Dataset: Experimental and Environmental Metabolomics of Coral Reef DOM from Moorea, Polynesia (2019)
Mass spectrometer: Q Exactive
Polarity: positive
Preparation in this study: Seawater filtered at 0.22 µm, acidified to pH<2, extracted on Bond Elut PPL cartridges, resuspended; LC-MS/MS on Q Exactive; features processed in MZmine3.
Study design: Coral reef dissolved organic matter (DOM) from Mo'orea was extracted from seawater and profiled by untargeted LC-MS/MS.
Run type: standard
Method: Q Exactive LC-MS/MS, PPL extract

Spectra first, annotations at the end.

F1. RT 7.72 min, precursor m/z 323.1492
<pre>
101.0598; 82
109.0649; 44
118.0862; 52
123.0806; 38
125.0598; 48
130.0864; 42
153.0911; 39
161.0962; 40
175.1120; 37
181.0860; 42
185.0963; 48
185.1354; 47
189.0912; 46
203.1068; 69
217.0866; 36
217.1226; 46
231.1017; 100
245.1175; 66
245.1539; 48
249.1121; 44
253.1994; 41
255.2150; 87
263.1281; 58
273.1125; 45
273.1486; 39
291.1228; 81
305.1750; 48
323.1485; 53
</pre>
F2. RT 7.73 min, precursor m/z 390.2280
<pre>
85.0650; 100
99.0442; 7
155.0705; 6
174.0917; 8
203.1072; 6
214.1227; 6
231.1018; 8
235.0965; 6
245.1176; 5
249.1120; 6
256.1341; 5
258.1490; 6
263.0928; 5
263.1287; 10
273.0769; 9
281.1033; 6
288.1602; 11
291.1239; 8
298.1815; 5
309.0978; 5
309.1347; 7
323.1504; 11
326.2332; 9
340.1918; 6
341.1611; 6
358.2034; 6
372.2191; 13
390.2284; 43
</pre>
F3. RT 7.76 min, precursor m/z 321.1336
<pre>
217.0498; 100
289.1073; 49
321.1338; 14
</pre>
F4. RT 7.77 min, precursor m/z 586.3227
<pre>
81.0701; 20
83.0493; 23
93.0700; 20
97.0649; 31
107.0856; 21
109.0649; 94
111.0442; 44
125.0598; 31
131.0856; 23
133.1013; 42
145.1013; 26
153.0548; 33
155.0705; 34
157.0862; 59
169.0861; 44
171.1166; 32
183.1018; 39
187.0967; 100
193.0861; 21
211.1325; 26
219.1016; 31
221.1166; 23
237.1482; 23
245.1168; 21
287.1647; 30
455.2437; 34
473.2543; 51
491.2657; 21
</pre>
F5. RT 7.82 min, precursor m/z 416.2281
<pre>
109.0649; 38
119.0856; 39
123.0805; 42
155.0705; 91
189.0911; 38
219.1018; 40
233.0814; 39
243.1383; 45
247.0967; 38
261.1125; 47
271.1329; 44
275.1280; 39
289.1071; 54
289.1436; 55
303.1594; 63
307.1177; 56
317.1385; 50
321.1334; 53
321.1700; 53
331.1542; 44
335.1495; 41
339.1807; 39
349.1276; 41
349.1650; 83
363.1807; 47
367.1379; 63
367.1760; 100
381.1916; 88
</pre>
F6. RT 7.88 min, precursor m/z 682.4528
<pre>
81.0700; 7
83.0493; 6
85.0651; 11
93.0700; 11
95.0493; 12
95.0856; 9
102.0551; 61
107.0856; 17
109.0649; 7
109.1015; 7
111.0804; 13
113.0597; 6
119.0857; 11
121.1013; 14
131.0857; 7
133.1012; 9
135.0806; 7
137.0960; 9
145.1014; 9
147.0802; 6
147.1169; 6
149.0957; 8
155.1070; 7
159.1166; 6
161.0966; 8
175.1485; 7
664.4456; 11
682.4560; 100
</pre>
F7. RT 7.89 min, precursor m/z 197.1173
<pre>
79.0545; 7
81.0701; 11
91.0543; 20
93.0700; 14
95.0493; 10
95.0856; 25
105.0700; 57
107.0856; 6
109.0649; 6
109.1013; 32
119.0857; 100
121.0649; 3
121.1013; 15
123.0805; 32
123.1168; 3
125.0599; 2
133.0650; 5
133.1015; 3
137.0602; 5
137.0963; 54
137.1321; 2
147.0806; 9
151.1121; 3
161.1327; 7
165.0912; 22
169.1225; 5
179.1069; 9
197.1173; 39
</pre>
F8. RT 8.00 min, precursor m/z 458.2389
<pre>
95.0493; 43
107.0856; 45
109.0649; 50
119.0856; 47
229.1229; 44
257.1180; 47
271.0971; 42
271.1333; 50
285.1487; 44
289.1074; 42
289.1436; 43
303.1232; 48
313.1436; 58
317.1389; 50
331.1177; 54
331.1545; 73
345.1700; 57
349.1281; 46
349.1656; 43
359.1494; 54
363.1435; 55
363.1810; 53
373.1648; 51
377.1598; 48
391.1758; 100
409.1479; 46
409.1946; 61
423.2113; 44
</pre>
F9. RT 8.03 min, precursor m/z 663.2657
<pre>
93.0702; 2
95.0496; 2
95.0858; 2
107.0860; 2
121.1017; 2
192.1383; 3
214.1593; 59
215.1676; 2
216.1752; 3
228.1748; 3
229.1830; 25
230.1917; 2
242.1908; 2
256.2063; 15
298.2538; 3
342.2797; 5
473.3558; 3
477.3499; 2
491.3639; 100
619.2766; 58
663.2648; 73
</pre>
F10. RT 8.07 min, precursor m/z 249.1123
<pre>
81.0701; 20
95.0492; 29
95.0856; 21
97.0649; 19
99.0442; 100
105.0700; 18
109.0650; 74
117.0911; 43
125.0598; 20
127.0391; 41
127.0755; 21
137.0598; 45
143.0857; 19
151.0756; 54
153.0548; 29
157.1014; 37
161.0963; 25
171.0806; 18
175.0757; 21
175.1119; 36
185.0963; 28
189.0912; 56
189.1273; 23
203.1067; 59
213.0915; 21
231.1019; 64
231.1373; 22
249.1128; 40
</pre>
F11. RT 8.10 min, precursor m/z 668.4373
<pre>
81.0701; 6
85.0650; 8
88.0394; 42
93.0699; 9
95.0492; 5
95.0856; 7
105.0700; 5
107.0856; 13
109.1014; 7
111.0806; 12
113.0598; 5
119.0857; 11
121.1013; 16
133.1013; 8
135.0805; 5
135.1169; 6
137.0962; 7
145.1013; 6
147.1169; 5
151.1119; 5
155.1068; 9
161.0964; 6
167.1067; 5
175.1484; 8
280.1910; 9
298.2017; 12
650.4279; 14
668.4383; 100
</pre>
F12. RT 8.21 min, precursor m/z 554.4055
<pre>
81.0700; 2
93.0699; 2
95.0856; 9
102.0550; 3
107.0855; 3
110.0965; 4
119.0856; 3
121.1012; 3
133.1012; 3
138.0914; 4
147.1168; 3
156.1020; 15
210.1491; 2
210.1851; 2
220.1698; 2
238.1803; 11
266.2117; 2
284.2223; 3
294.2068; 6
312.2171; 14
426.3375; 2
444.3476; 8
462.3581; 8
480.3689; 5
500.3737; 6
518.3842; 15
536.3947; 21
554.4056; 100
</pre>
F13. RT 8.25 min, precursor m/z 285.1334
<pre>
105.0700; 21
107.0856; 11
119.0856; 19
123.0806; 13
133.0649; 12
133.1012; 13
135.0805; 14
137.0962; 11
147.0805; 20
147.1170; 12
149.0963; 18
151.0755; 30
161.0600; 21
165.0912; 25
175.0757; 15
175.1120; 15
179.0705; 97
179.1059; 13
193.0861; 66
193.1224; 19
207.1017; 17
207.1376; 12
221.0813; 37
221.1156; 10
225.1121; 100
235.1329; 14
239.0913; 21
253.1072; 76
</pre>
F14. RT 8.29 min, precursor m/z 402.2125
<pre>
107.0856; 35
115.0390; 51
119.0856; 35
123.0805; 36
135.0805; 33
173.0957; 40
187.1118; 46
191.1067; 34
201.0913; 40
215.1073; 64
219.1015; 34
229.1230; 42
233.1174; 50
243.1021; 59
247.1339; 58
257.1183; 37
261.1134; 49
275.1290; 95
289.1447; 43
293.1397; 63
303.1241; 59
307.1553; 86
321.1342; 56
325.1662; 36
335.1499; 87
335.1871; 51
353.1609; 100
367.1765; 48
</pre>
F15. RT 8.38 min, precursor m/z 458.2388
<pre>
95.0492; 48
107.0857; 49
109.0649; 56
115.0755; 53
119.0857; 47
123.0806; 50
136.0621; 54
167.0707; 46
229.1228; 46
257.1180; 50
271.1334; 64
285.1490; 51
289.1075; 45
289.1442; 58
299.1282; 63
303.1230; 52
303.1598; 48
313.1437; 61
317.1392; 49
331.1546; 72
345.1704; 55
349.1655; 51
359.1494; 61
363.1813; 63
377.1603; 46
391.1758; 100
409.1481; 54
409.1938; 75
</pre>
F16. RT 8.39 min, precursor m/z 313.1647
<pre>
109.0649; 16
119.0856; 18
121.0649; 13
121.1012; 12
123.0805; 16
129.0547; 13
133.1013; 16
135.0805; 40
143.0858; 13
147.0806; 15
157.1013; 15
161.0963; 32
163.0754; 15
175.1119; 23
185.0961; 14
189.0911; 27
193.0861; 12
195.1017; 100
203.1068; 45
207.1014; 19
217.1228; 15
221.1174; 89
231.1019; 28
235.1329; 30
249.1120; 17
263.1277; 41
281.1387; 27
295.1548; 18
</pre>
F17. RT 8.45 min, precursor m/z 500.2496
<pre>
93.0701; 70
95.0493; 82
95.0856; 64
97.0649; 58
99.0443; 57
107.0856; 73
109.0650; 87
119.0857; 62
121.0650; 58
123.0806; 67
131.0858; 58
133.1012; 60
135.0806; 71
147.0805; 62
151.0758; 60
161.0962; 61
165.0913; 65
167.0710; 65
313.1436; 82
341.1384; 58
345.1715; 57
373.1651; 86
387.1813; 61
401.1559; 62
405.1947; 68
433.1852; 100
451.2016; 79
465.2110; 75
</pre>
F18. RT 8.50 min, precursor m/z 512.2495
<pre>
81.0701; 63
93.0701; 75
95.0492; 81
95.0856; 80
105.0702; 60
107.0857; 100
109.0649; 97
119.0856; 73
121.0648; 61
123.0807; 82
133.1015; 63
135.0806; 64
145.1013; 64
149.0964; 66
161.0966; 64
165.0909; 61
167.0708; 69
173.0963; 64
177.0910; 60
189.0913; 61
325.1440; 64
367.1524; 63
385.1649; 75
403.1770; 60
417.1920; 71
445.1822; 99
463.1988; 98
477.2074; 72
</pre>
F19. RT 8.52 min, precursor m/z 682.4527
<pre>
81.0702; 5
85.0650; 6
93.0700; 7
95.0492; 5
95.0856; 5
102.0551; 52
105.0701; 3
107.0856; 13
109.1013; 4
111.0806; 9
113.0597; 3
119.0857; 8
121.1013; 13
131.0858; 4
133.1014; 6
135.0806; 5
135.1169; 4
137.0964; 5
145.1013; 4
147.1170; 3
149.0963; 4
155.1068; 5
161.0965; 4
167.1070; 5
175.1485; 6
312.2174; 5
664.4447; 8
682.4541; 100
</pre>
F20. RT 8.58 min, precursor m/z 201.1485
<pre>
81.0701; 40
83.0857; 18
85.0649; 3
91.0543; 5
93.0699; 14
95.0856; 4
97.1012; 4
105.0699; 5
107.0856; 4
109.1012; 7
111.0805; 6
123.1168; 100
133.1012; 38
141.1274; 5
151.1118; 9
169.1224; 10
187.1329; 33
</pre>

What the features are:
F1 (323.1492): Ion formula C17H23O6+; adduct and structure open. Confidence 1.00.
Peak formulas, by exact mass: 101.0598 C5H9O2+; 109.0649 C7H9O+; 123.0806 C8H11O+; 125.0598 C7H9O2+; 153.0911 C9H13O2+; 161.0962 C11H13O+; 175.1120 C12H15O+; 181.0860 C10H13O3+; 185.0963 C13H13O+; 189.0912 C12H13O2+; 203.1068 C13H15O2+; 217.0866 C13H13O3+; 217.1226 C14H17O2+; 231.1017 C14H15O3+ (loss of C3H8O3); 245.1175 C15H17O3+ (loss of C2H6O3); 245.1539 C16H21O2+ (loss of CH2O4); 249.1121 C14H17O4+ (loss of C3H6O2); 263.1281 C15H19O4+ (loss of C2H4O2); 273.1125 C16H17O4+ (loss of CH6O2); 291.1228 C16H19O5+ (loss of CH4O); 323.1485 C17H23O6+ precursor
F2 (390.2280): Ion formula C22H32NO5+; adduct and structure open. Confidence 0.91.
Peak formulas, by exact mass: 85.0650 C5H9O+; 99.0442 C5H7O2+; 155.0705 C8H11O3+; 174.0917 C11H12NO+; 203.1072 C13H15O2+; 214.1227 C14H16NO+; 231.1018 C14H15O3+; 235.0965 C13H15O4+; 245.1176 C15H17O3+; 249.1120 C14H17O4+; 256.1341 C16H18NO2+; 258.1490 C16H20NO2+; 263.1287 C15H19O4+; 288.1602 C17H22NO3+; 291.1239 C16H19O5+ (loss of C6H13N); 340.1918 C21H26NO3+ (loss of CH6O2); 390.2284 C22H32NO5+ precursor
F3 (321.1336): Ion formula C17H21O6+; adduct and structure open.
Peak formulas, by exact mass: 217.0498 C12H9O4+; 289.1073 C16H17O5+ (loss of CH4O); 321.1338 C17H21O6+ precursor
F4 (586.3227): C29H48NO11+; most likely C29H44O11 as [M+NH4]+. No structure assigned. Confidence 0.96.
Peak formulas, by exact mass: 81.0701 C6H9+; 83.0493 C5H7O+; 93.0700 C7H9+; 97.0649 C6H9O+; 107.0856 C8H11+; 109.0649 C7H9O+; 111.0442 C6H7O2+; 125.0598 C7H9O2+; 131.0856 C10H11+; 133.1013 C10H13+; 145.1013 C11H13+; 153.0548 C8H9O3+; 155.0705 C8H11O3+; 157.0862 C8H13O3+; 169.0861 C9H13O3+; 171.1166 C13H15+; 183.1018 C10H15O3+; 187.0967 C9H15O4+; 193.0861 C11H13O3+; 211.1325 C12H19O3+; 219.1016 C13H15O3+; 221.1166 C13H17O3+; 237.1482 C14H21O3+; 245.1168 C15H17O3+; 287.1647 C18H23O3+; 455.2437 C27H35O6+; 473.2543 C27H37O7+; 491.2657 C27H39O8+ (loss of C2H9NO3)
F5 (416.2281): C20H34NO8+; most likely C20H30O8 as [M+NH4]+. No structure assigned.
Peak formulas, by exact mass: 109.0649 C7H9O+; 119.0856 C9H11+; 123.0805 C8H11O+; 155.0705 C8H11O3+; 189.0911 C12H13O2+; 219.1018 C13H15O3+; 271.1329 C17H19O3+; 289.1436 C17H21O4+; 303.1594 C18H23O4+; 317.1385 C18H21O5+ (loss of C2H13NO3); 321.1334 C17H21O6+ (loss of C3H13NO2); 321.1700 C18H25O5+ (loss of C2H9NO3); 331.1542 C19H23O5+ (loss of CH11NO3); 335.1495 C18H23O6+ (loss of C2H11NO2); 339.1807 C18H27O6+ (loss of C2H7NO2); 349.1650 C19H25O6+ (loss of CH9NO2); 363.1807 C20H27O6+ (loss of 2 H2O + NH3); 367.1760 C19H27O7+ (loss of CH7NO); 381.1916 C20H29O7+ (loss of H2O + NH3)
F6 (682.4528): Ion formula C37H64NO10+; adduct and structure open.
Peak formulas, by exact mass: 81.0700 C6H9+; 83.0493 C5H7O+; 85.0651 C5H9O+; 93.0700 C7H9+; 95.0493 C6H7O+; 95.0856 C7H11+; 102.0551 C4H8NO2+; 107.0856 C8H11+; 109.0649 C7H9O+; 109.1015 C8H13+; 111.0804 C7H11O+; 113.0597 C6H9O2+; 119.0857 C9H11+; 121.1013 C9H13+; 131.0857 C10H11+; 133.1012 C10H13+; 135.0806 C9H11O+; 137.0960 C9H13O+; 145.1014 C11H13+; 147.0802 C10H11O+; 147.1169 C11H15+; 149.0957 C10H13O+; 155.1070 C9H15O2+; 159.1166 C12H15+; 161.0966 C11H13O+; 175.1485 C13H19+; 682.4560 C37H64NO10+ precursor
F7 (197.1173): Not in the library, but it fragments like Methyl jasmonate (CCC=CCC1C(=O)CCC1CC(=O)OC) offset by -28.0313 = -C2H4. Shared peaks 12, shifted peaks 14. That gives C11H16O3 ([M+H]+). The scaffold is a hypothesis.
Peak formulas, by exact mass: 79.0545 C6H7+; 81.0701 C6H9+; 91.0543 C7H7+; 93.0700 C7H9+; 95.0493 C6H7O+; 95.0856 C7H11+; 105.0700 C8H9+ (loss of C3H8O3); 107.0856 C8H11+ (loss of C3H6O3); 109.0649 C7H9O+ (loss of C4H8O2); 109.1013 C8H13+ (loss of C3H4O3); 119.0857 C9H11+ (loss of C2H6O3); 121.0649 C8H9O+ (loss of C3H8O2); 121.1013 C9H13+ (loss of C2H4O3); 123.0805 C8H11O+ (loss of C3H6O2); 123.1168 C9H15+ (loss of C2H2O3); 133.1015 C10H13+ (loss of CH2O2 + H2O); 137.0602 C8H9O2+ (loss of C3H8O); 137.0963 C9H13O+ (loss of C2H4O2); 147.0806 C10H11O+ (loss of CH6O2); 151.1121 C10H15O+ (loss of CH2O2); 165.0912 C10H13O2+ (loss of CH4O); 179.1069 C11H15O2+ (loss of H2O); 197.1173 C11H17O3+ precursor
F8 (458.2389): C22H36NO9+; most likely C22H32O9 as [M+NH4]+. No structure assigned. Confidence 0.97.
Peak formulas, by exact mass: 95.0493 C6H7O+; 107.0856 C8H11+; 109.0649 C7H9O+; 119.0856 C9H11+; 229.1229 C15H17O2+; 313.1436 C19H21O4+; 331.1545 C19H23O5+; 345.1700 C20H25O5+; 349.1656 C19H25O6+; 359.1494 C20H23O6+ (loss of C2H13NO3); 363.1435 C19H23O7+ (loss of C3H13NO2); 363.1810 C20H27O6+ (loss of C2H9NO3); 373.1648 C21H25O6+ (loss of CH11NO3); 377.1598 C20H25O7+ (loss of C2H11NO2); 391.1758 C21H27O7+ (loss of CH9NO2)
F9 (663.2657): No annotation.
F10 (249.1123): Ion formula C14H17O4+; adduct and structure open.
Peak formulas, by exact mass: 81.0701 C6H9+; 95.0492 C6H7O+; 95.0856 C7H11+; 97.0649 C6H9O+; 99.0442 C5H7O2+; 105.0700 C8H9+; 109.0650 C7H9O+; 117.0911 C6H13O2+; 125.0598 C7H9O2+; 127.0391 C6H7O3+; 127.0755 C7H11O2+; 137.0598 C8H9O2+; 143.0857 C11H11+; 151.0756 C9H11O2+ (loss of C5H6O2); 153.0548 C8H9O3+ (loss of C6H8O); 157.1014 C12H13+ (loss of C2H4O4); 161.0963 C11H13O+ (loss of C3H4O3); 171.0806 C12H11O+ (loss of C2H6O3); 175.0757 C11H11O2+ (loss of C3H6O2); 175.1119 C12H15O+ (loss of C2H2O3); 185.0963 C13H13O+ (loss of CH2O2 + H2O); 189.0912 C12H13O2+ (loss of C2H4O2); 203.1067 C13H15O2+ (loss of CH2O2); 213.0915 C14H13O2+ (loss of 2 H2O); 231.1019 C14H15O3+ (loss of H2O); 249.1128 C14H17O4+ precursor
F11 (668.4373): Ion formula C36H62NO10+; adduct and structure open. Confidence 0.99.
Peak formulas, by exact mass: 81.0701 C6H9+; 85.0650 C5H9O+; 88.0394 C3H6NO2+; 93.0699 C7H9+; 95.0492 C6H7O+; 95.0856 C7H11+; 105.0700 C8H9+; 107.0856 C8H11+; 109.1014 C8H13+; 111.0806 C7H11O+; 113.0598 C6H9O2+; 119.0857 C9H11+; 121.1013 C9H13+; 133.1013 C10H13+; 135.0805 C9H11O+; 135.1169 C10H15+; 137.0962 C9H13O+; 145.1013 C11H13+; 147.1169 C11H15+; 151.1119 C10H15O+; 155.1068 C9H15O2+; 161.0964 C11H13O+; 167.1067 C10H15O2+; 175.1484 C13H19+; 280.1910 C16H26NO3+; 298.2017 C16H28NO4+; 650.4279 C36H60NO9+ (loss of H2O); 668.4383 C36H62NO10+ precursor
F12 (554.4055): C31H56NO7+; most likely C31H55NO7 as [M+H]+. No structure assigned.
Peak formulas, by exact mass: 81.0700 C6H9+; 93.0699 C7H9+; 95.0856 C7H11+; 102.0550 C4H8NO2+; 107.0855 C8H11+; 110.0965 C7H12N+; 119.0856 C9H11+; 121.1012 C9H13+; 133.1012 C10H13+; 138.0914 C8H12NO+; 147.1168 C11H15+; 156.1020 C8H14NO2+; 210.1491 C12H20NO2+; 210.1851 C13H24NO+; 220.1698 C14H22NO+; 238.1803 C14H24NO2+; 266.2117 C16H28NO2+; 284.2223 C16H30NO3+; 294.2068 C17H28NO3+; 312.2171 C17H30NO4+; 426.3375 C28H44NO2+; 444.3476 C28H46NO3+; 462.3581 C28H48NO4+ (loss of C3H8O3); 480.3689 C28H50NO5+ (loss of C3H6O2); 500.3737 C31H50NO4+ (loss of 3 H2O); 518.3842 C31H52NO5+ (loss of 2 H2O); 536.3947 C31H54NO6+ (loss of H2O); 554.4056 C31H56NO7+ precursor
F13 (285.1334): C14H21O6+; most likely C14H20O6 as [M+H]+. No structure assigned.
Peak formulas, by exact mass: 105.0700 C8H9+; 107.0856 C8H11+; 119.0856 C9H11+; 123.0806 C8H11O+; 133.0649 C9H9O+; 133.1012 C10H13+; 135.0805 C9H11O+; 137.0962 C9H13O+; 147.0805 C10H11O+; 147.1170 C11H15+; 149.0963 C10H13O+; 151.0755 C9H11O2+; 165.0912 C10H13O2+; 175.0757 C11H11O2+; 175.1120 C12H15O+; 179.0705 C10H11O3+; 179.1059 C11H15O2+; 193.0861 C11H13O3+ (loss of C3H8O3); 193.1224 C12H17O2+ (loss of C2H4O4); 207.1017 C12H15O3+ (loss of C2H6O3); 207.1376 C13H19O2+ (loss of CH2O4); 221.0813 C12H13O4+ (loss of C2H8O2); 225.1121 C12H17O4+ (loss of C2H4O2); 239.0913 C12H15O5+ (loss of C2H6O); 253.1072 C13H17O5+ (loss of CH4O)
F14 (402.2125): C19H32NO8+; most likely C19H28O8 as [M+NH4]+. No structure assigned. Confidence 0.96.
Peak formulas, by exact mass: 107.0856 C8H11+; 115.0390 C5H7O3+; 119.0856 C9H11+; 123.0805 C8H11O+; 135.0805 C9H11O+; 173.0957 C12H13O+; 187.1118 C13H15O+; 191.1067 C12H15O2+; 201.0913 C13H13O2+; 215.1073 C14H15O2+; 219.1015 C13H15O3+; 257.1183 C16H17O3+; 275.1290 C16H19O4+; 289.1447 C17H21O4+; 293.1397 C16H21O5+; 307.1553 C17H23O5+ (loss of C2H9NO3); 321.1342 C17H21O6+ (loss of C2H11NO2); 335.1499 C18H23O6+ (loss of CH9NO2); 353.1609 C18H25O7+ (loss of CH7NO); 367.1765 C19H27O7+ (loss of H2O + NH3)
F15 (458.2388): C22H36NO9+; most likely C22H32O9 as [M+NH4]+. No structure assigned.
Peak formulas, by exact mass: 95.0492 C6H7O+; 107.0857 C8H11+; 109.0649 C7H9O+; 115.0755 C6H11O2+; 119.0857 C9H11+; 123.0806 C8H11O+; 167.0707 C9H11O3+; 229.1228 C15H17O2+; 313.1437 C19H21O4+; 331.1546 C19H23O5+; 345.1704 C20H25O5+; 349.1655 C19H25O6+; 359.1494 C20H23O6+ (loss of C2H13NO3); 363.1813 C20H27O6+ (loss of C2H9NO3); 377.1603 C20H25O7+ (loss of C2H11NO2); 391.1758 C21H27O7+ (loss of CH9NO2)
F16 (313.1647): C16H25O6+; most likely C16H24O6 as [M+H]+. No structure assigned. Confidence 0.97.
Peak formulas, by exact mass: 109.0649 C7H9O+; 119.0856 C9H11+; 121.0649 C8H9O+; 121.1012 C9H13+; 123.0805 C8H11O+; 129.0547 C6H9O3+; 133.1013 C10H13+; 135.0805 C9H11O+; 143.0858 C11H11+; 147.0806 C10H11O+; 157.1013 C12H13+; 161.0963 C11H13O+; 163.0754 C10H11O2+; 175.1119 C12H15O+; 185.0961 C13H13O+; 193.0861 C11H13O3+; 195.1017 C11H15O3+; 203.1068 C13H15O2+; 207.1014 C12H15O3+; 217.1228 C14H17O2+ (loss of C2H8O4); 221.1174 C13H17O3+ (loss of C3H8O3); 231.1019 C14H15O3+ (loss of C2H10O3); 235.1329 C14H19O3+ (loss of C2H6O3); 249.1120 C14H17O4+ (loss of C2H8O2); 263.1277 C15H19O4+ (loss of CH6O2); 281.1387 C15H21O5+ (loss of CH4O); 295.1548 C16H23O5+ (loss of H2O)
F17 (500.2496): C24H38NO10+; most likely C24H34O10 as [M+NH4]+. No structure assigned. Confidence 0.98.
Peak formulas, by exact mass: 93.0701 C7H9+; 95.0493 C6H7O+; 95.0856 C7H11+; 97.0649 C6H9O+; 99.0443 C5H7O2+; 107.0856 C8H11+; 109.0650 C7H9O+; 119.0857 C9H11+; 121.0650 C8H9O+; 123.0806 C8H11O+; 131.0858 C10H11+; 133.1012 C10H13+; 135.0806 C9H11O+; 147.0805 C10H11O+; 151.0758 C9H11O2+; 161.0962 C11H13O+; 165.0913 C10H13O2+; 167.0710 C9H11O3+; 373.1651 C21H25O6+; 387.1813 C22H27O6+; 433.1852 C23H29O8+ (loss of CH9NO2)
F18 (512.2495): C25H38NO10+; most likely C25H34O10 as [M+NH4]+. No structure assigned.
Peak formulas, by exact mass: 81.0701 C6H9+; 93.0701 C7H9+; 95.0492 C6H7O+; 95.0856 C7H11+; 105.0702 C8H9+; 107.0857 C8H11+; 109.0649 C7H9O+; 119.0856 C9H11+; 121.0648 C8H9O+; 123.0807 C8H11O+; 133.1015 C10H13+; 135.0806 C9H11O+; 145.1013 C11H13+; 149.0964 C10H13O+; 161.0966 C11H13O+; 165.0909 C10H13O2+; 167.0708 C9H11O3+; 173.0963 C12H13O+; 177.0910 C11H13O2+; 189.0913 C12H13O2+; 385.1649 C22H25O6+; 417.1920 C23H29O7+ (loss of C2H9NO3)
F19 (682.4527): Ion formula C37H64NO10+; adduct and structure open. Confidence 0.97.
Peak formulas, by exact mass: 81.0702 C6H9+; 85.0650 C5H9O+; 93.0700 C7H9+; 95.0492 C6H7O+; 95.0856 C7H11+; 102.0551 C4H8NO2+; 105.0701 C8H9+; 107.0856 C8H11+; 109.1013 C8H13+; 111.0806 C7H11O+; 113.0597 C6H9O2+; 119.0857 C9H11+; 121.1013 C9H13+; 131.0858 C10H11+; 133.1014 C10H13+; 135.0806 C9H11O+; 135.1169 C10H15+; 137.0964 C9H13O+; 145.1013 C11H13+; 147.1170 C11H15+; 149.0963 C10H13O+; 155.1068 C9H15O2+; 161.0965 C11H13O+; 167.1070 C10H15O2+; 175.1485 C13H19+; 312.2174 C17H30NO4+; 682.4541 C37H64NO10+ precursor
F20 (201.1485): Ion formula C11H21O3+; adduct and structure open. Confidence 1.00.
Peak formulas, by exact mass: 81.0701 C6H9+; 83.0857 C6H11+; 91.0543 C7H7+; 93.0699 C7H9+; 105.0699 C8H9+ (loss of C3H12O3); 107.0856 C8H11+ (loss of C3H10O3); 109.1012 C8H13+ (loss of C3H8O3); 111.0805 C7H11O+ (loss of C4H10O2); 123.1168 C9H15+ (loss of C2H6O3); 133.1012 C10H13+ (loss of CH8O3); 141.1274 C9H17O+ (loss of C2H4O2); 151.1118 C10H15O+ (loss of CH6O2); 169.1224 C10H17O2+ (loss of CH4O); 187.1329 C10H19O3+ (loss of CH2)
